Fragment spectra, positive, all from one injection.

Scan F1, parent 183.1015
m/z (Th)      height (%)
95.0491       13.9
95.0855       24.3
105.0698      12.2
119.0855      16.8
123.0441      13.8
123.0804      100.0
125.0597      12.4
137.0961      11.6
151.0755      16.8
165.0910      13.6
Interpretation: Composition C10H15O3+; not identified further. Retention time: 137 s.
Peak assignments: 95.0491 = C6H7O+ loss of C4H8O2; 95.0855 = C7H11+ loss of C3H4O3; 105.0698 = C8H9+ loss of C2H6O3; 119.0855 = C9H11+ loss of CH2O2 + H2O; 123.0441 = C7H7O2+ loss of C3H8O; 123.0804 = C8H11O+ loss of C2H4O2; 125.0597 = C7H9O2+ loss of C3H6O; 137.0961 = C9H13O+ loss of CH2O2; 151.0755 = C9H11O2+ loss of CH4O; 165.0910 = C10H13O2+ loss of H2O

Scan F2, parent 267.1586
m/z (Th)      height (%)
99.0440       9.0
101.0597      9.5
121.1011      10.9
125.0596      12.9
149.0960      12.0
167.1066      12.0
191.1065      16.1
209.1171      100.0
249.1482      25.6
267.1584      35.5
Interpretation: Composition C15H23O4+; not identified further. Retention time: 140 s.
Peak assignments: 99.0440 = C5H7O2+ loss of C10H16O2; 101.0597 = C5H9O2+ loss of C10H14O2; 121.1011 = C9H13+ loss of C6H10O4; 125.0596 = C7H9O2+ loss of C8H14O2; 149.0960 = C10H13O+ loss of C5H10O3; 167.1066 = C10H15O2+ loss of C5H8O2; 191.1065 = C12H15O2+ loss of C3H8O2; 209.1171 = C12H17O3+ loss of C3H6O; 249.1482 = C15H21O3+ loss of H2O; 267.1584 = precursor

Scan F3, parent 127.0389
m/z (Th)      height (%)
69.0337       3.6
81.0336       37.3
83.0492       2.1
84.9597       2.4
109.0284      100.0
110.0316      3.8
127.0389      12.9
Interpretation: Composition C6H7O3+; not identified further. Retention time: 146 s.
Peak assignments: 81.0336 = C5H5O+ loss of CH2O2; 109.0284 = C6H5O2+ loss of H2O; 127.0389 = precursor

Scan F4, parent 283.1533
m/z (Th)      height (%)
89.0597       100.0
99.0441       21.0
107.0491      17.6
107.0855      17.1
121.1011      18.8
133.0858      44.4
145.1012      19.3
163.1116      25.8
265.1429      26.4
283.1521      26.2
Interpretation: Tentative composition C15H23O5+. Retention time: 133 s.
Peak assignments: 89.0597 = C4H9O2+ loss of C11H14O3; 99.0441 = C5H7O2+ loss of C10H16O3; 107.0491 = C7H7O+ loss of C8H16O4; 107.0855 = C8H11+ loss of C7H12O5; 121.1011 = C9H13+ loss of C6H10O5; 133.0858 = C6H13O3+ loss of C9H10O2; 145.1012 = C11H13+ loss of C4H10O5; 163.1116 = C11H15O+ loss of C4H8O4; 265.1429 = C15H21O4+ loss of H2O; 283.1521 = precursor

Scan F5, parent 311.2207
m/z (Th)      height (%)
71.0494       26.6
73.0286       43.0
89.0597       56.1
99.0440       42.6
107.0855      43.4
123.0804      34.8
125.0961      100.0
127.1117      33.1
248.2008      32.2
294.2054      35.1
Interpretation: Likely formula C18H30O4 ([M+H]+, ion C18H31O4+). Retention time: 131 s.
Peak assignments: 71.0494 = C4H7O+; 73.0286 = C3H5O2+; 99.0440 = C5H7O2+; 107.0855 = C8H11+; 123.0804 = C8H11O+ loss of C10H20O3; 125.0961 = C8H13O+ loss of C10H18O3; 127.1117 = C8H15O+ loss of C10H16O3

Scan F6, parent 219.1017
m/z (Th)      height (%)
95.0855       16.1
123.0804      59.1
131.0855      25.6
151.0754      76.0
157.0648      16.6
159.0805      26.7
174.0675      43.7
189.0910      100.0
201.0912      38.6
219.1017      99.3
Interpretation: Composition C13H15O3+; not identified further. Retention time: 132 s.
Peak assignments: 95.0855 = C7H11+ loss of C6H4O3; 123.0804 = C8H11O+ loss of C5H4O2; 131.0855 = C10H11+ loss of C3H4O3; 151.0754 = C9H11O2+ loss of C4H4O; 157.0648 = C11H9O+ loss of C2H6O2; 159.0805 = C11H11O+ loss of C2H4O2; 174.0675 = C11H10O2+•; 189.0910 = C12H13O2+ loss of CH2O; 201.0912 = C13H13O2+ loss of H2O; 219.1017 = precursor

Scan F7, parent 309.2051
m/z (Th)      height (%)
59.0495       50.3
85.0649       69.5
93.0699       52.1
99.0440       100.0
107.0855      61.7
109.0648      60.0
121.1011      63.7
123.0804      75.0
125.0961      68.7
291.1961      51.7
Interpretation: Composition C18H29O4+; not identified further. Retention time: 150 s.
Peak assignments: 59.0495 = C3H7O+; 85.0649 = C5H9O+; 93.0699 = C7H9+; 99.0440 = C5H7O2+; 107.0855 = C8H11+; 109.0648 = C7H9O+; 121.1011 = C9H13+ loss of C9H16O4; 123.0804 = C8H11O+ loss of C10H18O3; 125.0961 = C8H13O+ loss of C10H16O3; 291.1961 = C18H27O3+ loss of H2O

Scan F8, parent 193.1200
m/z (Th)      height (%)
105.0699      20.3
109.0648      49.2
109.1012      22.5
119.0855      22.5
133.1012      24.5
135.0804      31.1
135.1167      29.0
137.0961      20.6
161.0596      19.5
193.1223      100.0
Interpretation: Composition C12H17O2+; not identified further. Retention time: 138 s.
Peak assignments: 105.0699 = C8H9+ loss of C4H8O2; 109.0648 = C7H9O+ loss of C5H8O; 109.1012 = C8H13+ loss of C4H4O2; 119.0855 = C9H11+ loss of C3H6O2; 133.1012 = C10H13+ loss of C2H4O2; 135.0804 = C9H11O+ loss of C3H6O; 135.1167 = C10H15+ loss of C2H2O2; 137.0961 = C9H13O+ loss of C3H4O; 193.1223 = precursor

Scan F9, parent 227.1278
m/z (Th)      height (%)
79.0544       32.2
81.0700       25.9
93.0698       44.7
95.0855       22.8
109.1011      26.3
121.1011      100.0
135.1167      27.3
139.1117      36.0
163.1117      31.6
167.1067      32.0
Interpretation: Composition C12H19O4+; not identified further. Retention time: 144 s.
Peak assignments: 79.0544 = C6H7+ loss of C6H12O4; 81.0700 = C6H9+ loss of C6H10O4; 93.0698 = C7H9+ loss of C5H10O4; 95.0855 = C7H11+ loss of C5H8O4; 109.1011 = C8H13+ loss of C4H6O4; 121.1011 = C9H13+ loss of C3H6O4; 135.1167 = C10H15+ loss of C2H4O4; 139.1117 = C9H15O+ loss of C3H4O3; 163.1117 = C11H15O+ loss of CH2O2 + H2O; 167.1067 = C10H15O2+ loss of C2H4O2

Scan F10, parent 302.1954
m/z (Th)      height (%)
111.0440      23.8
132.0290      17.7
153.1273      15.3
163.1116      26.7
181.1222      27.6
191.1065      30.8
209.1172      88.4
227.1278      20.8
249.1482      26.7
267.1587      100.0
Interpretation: Likely formula C15H24O5 ([M+NH4]+, ion C15H28NO5+). Retention time: 139 s.
Peak assignments: 111.0440 = C6H7O2+ loss of C9H21NO3; 153.1273 = C10H17O+ loss of C5H11NO4; 163.1116 = C11H15O+ loss of C4H13NO4; 181.1222 = C11H17O2+ loss of C4H11NO3; 191.1065 = C12H15O2+ loss of C3H13NO3; 209.1172 = C12H17O3+ loss of C3H11NO2; 227.1278 = C12H19O4+ loss of C3H9NO; 249.1482 = C15H21O3+ loss of 2 H2O + NH3; 267.1587 = C15H23O4+ loss of H2O + NH3

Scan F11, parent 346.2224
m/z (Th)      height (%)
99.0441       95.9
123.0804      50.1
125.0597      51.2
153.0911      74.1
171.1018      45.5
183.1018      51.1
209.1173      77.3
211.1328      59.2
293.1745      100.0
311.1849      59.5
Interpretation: Likely formula C17H28O6 ([M+NH4]+, ion C17H32NO6+). Retention time: 141 s.
Peak assignments: 99.0441 = C5H7O2+; 123.0804 = C8H11O+; 125.0597 = C7H9O2+; 153.0911 = C9H13O2+ loss of C8H19NO4; 171.1018 = C9H15O3+ loss of C8H17NO3; 183.1018 = C10H15O3+ loss of C7H17NO3; 211.1328 = C12H19O3+ loss of C5H13NO3; 293.1745 = C17H25O4+ loss of 2 H2O + NH3; 311.1849 = C17H27O5+ loss of H2O + NH3

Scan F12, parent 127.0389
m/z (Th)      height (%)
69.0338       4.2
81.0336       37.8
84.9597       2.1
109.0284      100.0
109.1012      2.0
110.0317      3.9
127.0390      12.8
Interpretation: Composition C6H7O3+; not identified further. Retention time: 136 s.
Peak assignments: 69.0338 = C4H5O+ loss of C2H2O2; 81.0336 = C5H5O+ loss of CH2O2; 109.0284 = C6H5O2+ loss of H2O; 127.0390 = precursor

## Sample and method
Source given for the study: environmental samples
Acquired on: Q Exactive
Study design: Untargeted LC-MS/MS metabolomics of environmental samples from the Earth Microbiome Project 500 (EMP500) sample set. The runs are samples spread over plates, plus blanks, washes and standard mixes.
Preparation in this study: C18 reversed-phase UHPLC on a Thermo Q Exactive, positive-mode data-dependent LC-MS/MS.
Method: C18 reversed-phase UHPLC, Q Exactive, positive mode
Project: EMP 500 Metabolomics
